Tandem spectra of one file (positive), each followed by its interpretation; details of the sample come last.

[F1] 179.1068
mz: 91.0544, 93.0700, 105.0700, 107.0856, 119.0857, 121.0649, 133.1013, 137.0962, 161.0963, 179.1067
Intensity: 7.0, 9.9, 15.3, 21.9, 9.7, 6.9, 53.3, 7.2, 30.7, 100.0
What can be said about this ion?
[M+H]+ of C11H14O2; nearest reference C=CCc1cc(OC)c(O)cc1C, or a close isomer. Elutes at 4.9 min.
Assigned peaks: 91.0544: C7H7+ | 93.0700: C7H9+ | 105.0700: C8H9+ | 107.0856: C8H11+ | 119.0857: C9H11+ | 121.0649: C8H9O+ | 137.0962: C9H13O+ | 161.0963: C11H13O+ | 179.1067: precursor

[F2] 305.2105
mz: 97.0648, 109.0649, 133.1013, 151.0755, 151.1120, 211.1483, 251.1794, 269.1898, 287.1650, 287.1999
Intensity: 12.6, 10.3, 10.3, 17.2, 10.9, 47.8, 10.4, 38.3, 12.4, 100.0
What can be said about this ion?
Level 3: C19H28O3 | [M+H]+ | 14 alpha-hydroxytestosterone or isomer | C1CC2(C)C(O)CCC2(O)C2CCC3=CC(=O)CCC3(C)C12. (Lipids and lipid-like molecules / Steroids and steroid derivatives). Elutes at 6.7 min.
Assigned peaks: 97.0648: C6H9O+ | 109.0649: C7H9O+ | 211.1483: C16H19+ | 251.1794: C19H23+ | 269.1898: C19H25O+ | 287.1999: C19H27O2+

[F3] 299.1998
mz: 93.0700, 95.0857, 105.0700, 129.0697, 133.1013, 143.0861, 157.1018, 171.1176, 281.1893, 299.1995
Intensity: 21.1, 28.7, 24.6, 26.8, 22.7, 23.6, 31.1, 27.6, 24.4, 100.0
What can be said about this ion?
Formula C20H26O2, ion [M+H]+. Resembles Norethindrone (C#CC1(O)CCC2C3CCC4=CC(=O)CCC4C3CCC21C) but not peak for peak; possibly an isomer. Could also be C#CC1(O)CCC2C3CC=C4CC(=O)CCC4C3CCC21C. Class: Lipids and lipid-like molecules / Steroids and steroid derivatives. Elutes at 9.1 min.
Assigned peaks: 93.0700: C7H9+ | 95.0857: C7H11+ | 105.0700: C8H9+ | 129.0697: C10H9+ | 143.0861: C11H11+ | 171.1176: C13H15+ | 281.1893: C20H25O+ | 299.1995: precursor

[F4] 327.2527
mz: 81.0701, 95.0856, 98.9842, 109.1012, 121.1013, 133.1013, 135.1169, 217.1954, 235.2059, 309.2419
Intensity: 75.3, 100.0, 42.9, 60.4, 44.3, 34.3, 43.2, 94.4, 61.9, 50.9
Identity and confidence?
Tentative: Neodihydroprotolichesterinic acid (C19H34O4, [M+H]+), CC1C(=O)OC(CCCCCCCCCC(C)(C)C)C1C(=O)O, or a close isomer. Ambiguous: Nephromopsic acid (CCCCCCCCCCCCCC1OC(=O)C(C)C1C(=O)O) fits too. Elutes at 9.3 min.
Assigned peaks: 81.0701: C6H9+ | 95.0856: C7H11+ | 109.1012: C8H13+ | 121.1013: C9H13+ | 135.1169: C10H15+ | 217.1954: C16H25+ | 309.2419: C19H33O3+

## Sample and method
Source given for the study: environmental samples
Mass spectrometer: Q Exactive
Preparation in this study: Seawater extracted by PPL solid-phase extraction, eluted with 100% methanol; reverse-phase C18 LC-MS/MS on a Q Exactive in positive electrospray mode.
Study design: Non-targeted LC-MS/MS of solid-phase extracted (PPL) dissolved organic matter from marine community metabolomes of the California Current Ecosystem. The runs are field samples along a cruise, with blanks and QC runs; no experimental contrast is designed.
This injection: latitude and longitude as deposited: 34.85 N, 121.42 W; extract: PPL solid-phase extraction, methanol elution; material: seawater dissolved organic matter; method: C18 reverse phase, positive ESI, Q Exactive
Data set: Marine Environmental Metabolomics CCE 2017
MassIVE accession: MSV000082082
